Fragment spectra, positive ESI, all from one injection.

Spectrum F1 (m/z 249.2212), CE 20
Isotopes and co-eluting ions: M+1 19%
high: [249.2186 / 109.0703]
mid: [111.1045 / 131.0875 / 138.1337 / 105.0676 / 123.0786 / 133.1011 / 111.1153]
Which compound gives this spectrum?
Unknown. tR 1.9 min.

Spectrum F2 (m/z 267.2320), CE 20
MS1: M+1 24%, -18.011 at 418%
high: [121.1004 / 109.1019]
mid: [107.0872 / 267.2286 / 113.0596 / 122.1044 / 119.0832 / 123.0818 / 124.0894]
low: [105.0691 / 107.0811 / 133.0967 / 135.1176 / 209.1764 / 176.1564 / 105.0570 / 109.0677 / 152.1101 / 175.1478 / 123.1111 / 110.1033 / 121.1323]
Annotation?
The ion is C17H31O2+. Class: Prenol lipids. Estimated probability 0.91. tR 1.8 min.
Ranked candidates for C17H30O2 [M+H]+: Hydroprene, CCOC(=O)C=C(C)C=CCC(C)CCCC(C)C: 0.32 | none of these: 0.68
Peaks: 105.0691 C8H9+ | 109.1019 C8H13+ | 113.0596 C6H9O2+ | 176.1564 C13H20+•

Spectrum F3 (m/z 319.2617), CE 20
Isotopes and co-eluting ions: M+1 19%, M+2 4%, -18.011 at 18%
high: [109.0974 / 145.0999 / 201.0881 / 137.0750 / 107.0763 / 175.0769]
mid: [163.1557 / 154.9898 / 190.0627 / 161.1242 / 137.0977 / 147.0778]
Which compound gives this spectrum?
Unassigned. tR 1.7 min.

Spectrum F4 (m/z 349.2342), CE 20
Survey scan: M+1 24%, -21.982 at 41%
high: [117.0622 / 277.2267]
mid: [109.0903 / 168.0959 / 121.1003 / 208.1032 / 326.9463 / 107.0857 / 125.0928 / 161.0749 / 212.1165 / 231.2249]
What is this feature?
No annotation. tR 1.7 min.

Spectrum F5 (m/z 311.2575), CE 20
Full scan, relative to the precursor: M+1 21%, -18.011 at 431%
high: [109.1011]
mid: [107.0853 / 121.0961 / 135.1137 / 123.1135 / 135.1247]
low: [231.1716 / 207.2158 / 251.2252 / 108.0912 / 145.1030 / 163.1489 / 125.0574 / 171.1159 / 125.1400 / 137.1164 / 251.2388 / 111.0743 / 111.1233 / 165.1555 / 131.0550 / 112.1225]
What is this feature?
The ion is C19H35O3+. Estimated probability 0.98. tR 2.1 min.
Ranked candidates for C19H34O3 [M+H]+: S-Methoprene, COC(C)(C)CCCC(C)CC=CC(C)=CC(=O)OC(C)C: 0.17 | none of these: 0.83
Peaks: 107.0853 C8H11+ | 109.1011 C8H13+ | 163.1489 C12H19+ | 171.1159 C13H15+

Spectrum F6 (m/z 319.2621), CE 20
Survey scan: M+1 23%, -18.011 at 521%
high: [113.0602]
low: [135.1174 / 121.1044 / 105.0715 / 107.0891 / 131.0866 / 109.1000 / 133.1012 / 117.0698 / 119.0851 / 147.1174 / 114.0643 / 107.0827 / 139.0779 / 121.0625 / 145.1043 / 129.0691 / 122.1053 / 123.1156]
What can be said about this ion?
The ion is C21H35O2+. Estimated probability 0.99. tR 2.3 min.
Ranked candidates for C21H34O2 [M+H]+: 3alpha-hydroxy-5alpha-pregnan-20-one, CC(=O)C1CCC2C3CCC4CC(O)CCC4(C)C3CCC12C: 0.10 | none of these: 0.90
Peaks: 113.0602 C6H9O2+ | 117.0698 C9H9+ | 119.0851 C9H11+ | 131.0866 C10H11+ | 133.1012 C10H13+ | 147.1174 C11H15+

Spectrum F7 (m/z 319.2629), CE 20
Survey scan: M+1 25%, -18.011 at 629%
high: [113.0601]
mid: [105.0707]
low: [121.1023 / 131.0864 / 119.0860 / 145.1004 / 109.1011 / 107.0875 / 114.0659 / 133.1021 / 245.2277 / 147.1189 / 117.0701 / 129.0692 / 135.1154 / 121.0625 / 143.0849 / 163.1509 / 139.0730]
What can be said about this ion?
The ion is C21H35O2+. Estimated probability 0.99. tR 2.2 min.
Ranked candidates for C21H34O2 [M+H]+: 3alpha-hydroxy-5alpha-pregnan-20-one, CC(=O)C1CCC2C3CCC4CC(O)CCC4(C)C3CCC12C: 0.10 | none of these: 0.90
Peaks: 105.0707 C8H9+ | 109.1011 C8H13+ | 113.0601 C6H9O2+ | 117.0701 C9H9+ | 119.0860 C9H11+ | 129.0692 C10H9+ | 131.0864 C10H11+ | 133.1021 C10H13+ | 145.1004 C11H13+ | 245.2277 C18H29+

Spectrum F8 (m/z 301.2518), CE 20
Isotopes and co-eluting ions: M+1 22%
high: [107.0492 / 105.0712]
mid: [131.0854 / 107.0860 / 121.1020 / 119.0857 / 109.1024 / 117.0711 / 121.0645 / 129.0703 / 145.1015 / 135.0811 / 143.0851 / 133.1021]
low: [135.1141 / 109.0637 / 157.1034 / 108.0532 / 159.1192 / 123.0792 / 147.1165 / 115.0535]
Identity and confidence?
The ion is C21H33O+. Estimated probability 0.97. tR 2.3 min.
Peaks: 107.0492 C7H7O+ | 107.0860 C8H11+ | 109.0637 C7H9O+ | 115.0535 C9H7+ | 119.0857 C9H11+ | 121.0645 C8H9O+ | 129.0703 C10H9+ | 131.0854 C10H11+ | 133.1021 C10H13+ | 135.0811 C9H11O+ | 143.0851 C11H11+ | 145.1015 C11H13+ | 147.1165 C11H15+

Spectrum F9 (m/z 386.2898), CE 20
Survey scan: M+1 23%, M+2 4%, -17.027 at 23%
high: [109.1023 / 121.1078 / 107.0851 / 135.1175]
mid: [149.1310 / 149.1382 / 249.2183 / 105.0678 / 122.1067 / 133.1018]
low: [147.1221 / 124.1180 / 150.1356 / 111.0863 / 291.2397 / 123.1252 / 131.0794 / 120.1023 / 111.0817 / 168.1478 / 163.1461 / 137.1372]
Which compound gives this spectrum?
The ion is C21H40NO5+. Estimated probability 0.96. tR 1.5 min.
Peaks: 107.0851 C8H11+ | 109.1023 C8H13+ | 133.1018 C10H13+

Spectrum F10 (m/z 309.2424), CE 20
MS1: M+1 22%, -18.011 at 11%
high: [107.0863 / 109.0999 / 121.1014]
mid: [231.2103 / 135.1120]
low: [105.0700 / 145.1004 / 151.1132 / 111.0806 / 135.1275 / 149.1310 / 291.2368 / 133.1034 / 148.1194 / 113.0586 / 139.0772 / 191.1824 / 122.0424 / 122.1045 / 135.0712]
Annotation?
The ion is C19H33O3+. Estimated probability 0.96. tR 1.7 min.
Peaks: 105.0700 C8H9+ | 107.0863 C8H11+ | 111.0806 C7H11O+ | 113.0586 C6H9O2+ | 145.1004 C11H13+ | 231.2103 C17H27+

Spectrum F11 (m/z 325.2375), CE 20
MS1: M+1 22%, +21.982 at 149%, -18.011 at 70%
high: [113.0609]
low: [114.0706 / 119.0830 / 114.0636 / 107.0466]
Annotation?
No annotation. tR 1.6 min.

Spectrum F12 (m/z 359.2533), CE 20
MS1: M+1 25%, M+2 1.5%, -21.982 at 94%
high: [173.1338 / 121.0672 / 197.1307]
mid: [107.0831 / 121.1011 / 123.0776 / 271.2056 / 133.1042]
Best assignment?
No confident match or formula. tR 2.0 min.

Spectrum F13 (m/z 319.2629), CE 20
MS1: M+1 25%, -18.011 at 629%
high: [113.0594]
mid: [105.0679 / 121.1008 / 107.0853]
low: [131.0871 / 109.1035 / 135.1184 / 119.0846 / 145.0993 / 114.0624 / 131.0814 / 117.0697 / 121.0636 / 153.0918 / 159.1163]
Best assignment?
The ion is C21H35O2+. Another ion of the same compound would help confirm this. Estimated probability 0.95. tR 2.2 min.
Peaks: 107.0853 C8H11+ | 113.0594 C6H9O2+ | 117.0697 C9H9+ | 119.0846 C9H11+

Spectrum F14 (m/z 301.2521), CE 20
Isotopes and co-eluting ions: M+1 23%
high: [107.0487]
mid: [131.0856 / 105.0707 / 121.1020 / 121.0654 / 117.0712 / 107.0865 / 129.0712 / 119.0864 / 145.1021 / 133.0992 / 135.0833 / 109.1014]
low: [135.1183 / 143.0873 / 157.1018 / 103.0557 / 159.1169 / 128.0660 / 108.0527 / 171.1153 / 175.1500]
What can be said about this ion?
The ion is C21H33O+. Estimated probability 0.97. tR 2.2 min.
Peaks: 105.0707 C8H9+ | 107.0487 C7H7O+ | 107.0865 C8H11+ | 109.1014 C8H13+ | 119.0864 C9H11+ | 121.0654 C8H9O+ | 131.0856 C10H11+ | 145.1021 C11H13+ | 157.1018 C12H13+ | 159.1169 C12H15+

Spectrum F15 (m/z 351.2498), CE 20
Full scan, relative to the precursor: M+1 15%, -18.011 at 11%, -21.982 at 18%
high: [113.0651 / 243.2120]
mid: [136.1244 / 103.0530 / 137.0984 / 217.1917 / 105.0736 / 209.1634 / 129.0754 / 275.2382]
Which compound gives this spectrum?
Unassigned. tR 2.0 min.

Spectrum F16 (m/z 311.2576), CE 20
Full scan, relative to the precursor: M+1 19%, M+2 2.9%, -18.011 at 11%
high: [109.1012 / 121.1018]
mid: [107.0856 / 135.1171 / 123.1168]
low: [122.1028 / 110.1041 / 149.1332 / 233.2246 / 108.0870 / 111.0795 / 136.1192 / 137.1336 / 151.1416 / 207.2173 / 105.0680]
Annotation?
The ion is C19H35O3+. Estimated probability 1.00. tR 1.9 min.
Peaks: 107.0856 C8H11+ | 109.1012 C8H13+ | 111.0795 C7H11O+ | 123.1168 C9H15+ | 149.1332 C11H17+

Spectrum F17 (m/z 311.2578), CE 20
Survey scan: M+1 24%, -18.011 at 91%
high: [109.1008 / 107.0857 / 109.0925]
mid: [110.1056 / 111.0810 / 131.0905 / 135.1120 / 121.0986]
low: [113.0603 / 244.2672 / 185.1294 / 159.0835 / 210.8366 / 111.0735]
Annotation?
The ion is C19H35O3+. Estimated probability 0.92. tR 1.7 min.
Ranked candidates for C19H34O3 [M+H]+: S-Methoprene, COC(C)(C)CCCC(C)CC=CC(C)=CC(=O)OC(C)C: 0.33 | CCCOC(=O)C=C(C)C=CCC(C)CCCC(C)(C)OC: 0.06 | none of these: 0.61
Peaks: 107.0857 C8H11+ | 109.1008 C8H13+ | 111.0810 C7H11O+ | 113.0603 C6H9O2+

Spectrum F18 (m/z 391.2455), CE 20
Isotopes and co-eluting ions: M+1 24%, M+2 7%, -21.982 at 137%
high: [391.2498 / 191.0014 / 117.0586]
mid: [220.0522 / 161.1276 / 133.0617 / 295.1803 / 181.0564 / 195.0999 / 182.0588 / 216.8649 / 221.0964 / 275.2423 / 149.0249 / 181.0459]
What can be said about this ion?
No confident match or formula. tR 1.5 min.

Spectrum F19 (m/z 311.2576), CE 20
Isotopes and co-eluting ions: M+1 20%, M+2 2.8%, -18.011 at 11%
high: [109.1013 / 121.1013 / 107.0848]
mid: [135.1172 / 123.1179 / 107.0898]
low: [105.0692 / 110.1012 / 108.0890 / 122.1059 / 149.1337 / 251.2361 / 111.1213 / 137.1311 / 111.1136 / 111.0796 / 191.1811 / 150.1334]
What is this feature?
The ion is C19H35O3+. Estimated probability 1.00. tR 1.8 min.
Peaks: 105.0692 C8H9+ | 107.0848 C8H11+ | 109.1013 C8H13+ | 123.1179 C9H15+ | 251.2361 C17H31O+

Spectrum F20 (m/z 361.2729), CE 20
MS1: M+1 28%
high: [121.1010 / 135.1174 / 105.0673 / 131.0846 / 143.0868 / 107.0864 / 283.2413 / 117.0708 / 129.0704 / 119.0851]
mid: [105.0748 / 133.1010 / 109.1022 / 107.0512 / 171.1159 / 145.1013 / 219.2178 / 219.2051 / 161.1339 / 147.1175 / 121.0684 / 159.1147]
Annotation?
The ion is C23H37O3+. Estimated probability 0.99. tR 2.3 min.
Peaks: 107.0864 C8H11+ | 109.1022 C8H13+ | 117.0708 C9H9+ | 119.0851 C9H11+ | 129.0704 C10H9+ | 131.0846 C10H11+ | 133.1010 C10H13+ | 145.1013 C11H13+ | 147.1175 C11H15+ | 171.1159 C13H15+ | 283.2413 C21H31+

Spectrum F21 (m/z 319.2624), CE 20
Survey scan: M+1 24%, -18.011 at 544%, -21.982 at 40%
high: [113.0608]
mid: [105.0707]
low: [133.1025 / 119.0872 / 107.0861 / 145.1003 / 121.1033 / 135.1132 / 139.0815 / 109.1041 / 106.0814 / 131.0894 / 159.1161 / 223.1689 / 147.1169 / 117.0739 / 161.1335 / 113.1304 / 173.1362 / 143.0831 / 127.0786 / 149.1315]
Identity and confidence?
The ion is C21H35O2+. Another ion of the same compound would help confirm this. Estimated probability 0.95. tR 2.3 min.
Peaks: 105.0707 C8H9+ | 107.0861 C8H11+ | 113.0608 C6H9O2+ | 145.1003 C11H13+ | 147.1169 C11H15+ | 159.1161 C12H15+ | 161.1335 C12H17+ | 223.1689 C14H23O2+

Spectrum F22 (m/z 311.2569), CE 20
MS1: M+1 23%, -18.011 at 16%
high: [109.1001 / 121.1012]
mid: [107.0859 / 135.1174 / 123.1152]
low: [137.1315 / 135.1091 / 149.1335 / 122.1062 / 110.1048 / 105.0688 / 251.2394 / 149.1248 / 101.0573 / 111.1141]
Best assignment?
The ion is C19H35O3+. Estimated probability 1.00. tR 1.8 min.
Peaks: 105.0688 C8H9+ | 107.0859 C8H11+ | 109.1001 C8H13+ | 137.1315 C10H17+ | 149.1335 C11H17+

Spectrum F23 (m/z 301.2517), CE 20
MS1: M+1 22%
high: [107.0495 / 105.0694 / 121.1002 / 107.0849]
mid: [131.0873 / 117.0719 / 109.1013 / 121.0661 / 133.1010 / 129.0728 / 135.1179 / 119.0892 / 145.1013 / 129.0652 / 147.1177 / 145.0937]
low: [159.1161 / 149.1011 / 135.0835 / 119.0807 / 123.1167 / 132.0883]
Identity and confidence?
The ion is C21H33O+. Estimated probability 0.97. tR 2.3 min.
Peaks: 105.0694 C8H9+ | 107.0495 C7H7O+ | 107.0849 C8H11+ | 109.1013 C8H13+ | 123.1167 C9H15+ | 133.1010 C10H13+ | 145.1013 C11H13+ | 147.1177 C11H15+ | 159.1161 C12H15+

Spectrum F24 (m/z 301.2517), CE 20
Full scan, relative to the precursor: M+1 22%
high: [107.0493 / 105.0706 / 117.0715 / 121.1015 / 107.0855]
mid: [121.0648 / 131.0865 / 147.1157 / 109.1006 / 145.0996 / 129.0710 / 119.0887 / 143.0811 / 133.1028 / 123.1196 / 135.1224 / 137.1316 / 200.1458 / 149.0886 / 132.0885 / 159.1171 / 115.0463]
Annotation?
The ion is C21H33O+. Estimated probability 0.97. tR 2.3 min.
Peaks: 105.0706 C8H9+ | 107.0493 C7H7O+ | 107.0855 C8H11+ | 109.1006 C8H13+ | 121.0648 C8H9O+ | 131.0865 C10H11+ | 137.1316 C10H17+ | 147.1157 C11H15+ | 159.1171 C12H15+

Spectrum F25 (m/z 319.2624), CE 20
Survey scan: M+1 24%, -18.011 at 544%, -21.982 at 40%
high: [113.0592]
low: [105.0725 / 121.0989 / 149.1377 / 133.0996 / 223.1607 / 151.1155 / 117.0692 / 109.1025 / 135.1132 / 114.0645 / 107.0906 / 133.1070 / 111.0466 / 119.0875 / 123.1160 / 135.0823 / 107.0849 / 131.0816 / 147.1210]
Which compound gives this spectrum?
The ion is C21H35O2+. Another ion of the same compound would help confirm this. Estimated probability 0.95. tR 2.3 min.
Peaks: 113.0592 C6H9O2+ | 117.0692 C9H9+ | 123.1160 C9H15+

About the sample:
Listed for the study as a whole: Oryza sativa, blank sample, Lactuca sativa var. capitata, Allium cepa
MS platform: Waters Xevo G2 Q-Tof
This injection: tissue: seed; organism: Persea americana
Study: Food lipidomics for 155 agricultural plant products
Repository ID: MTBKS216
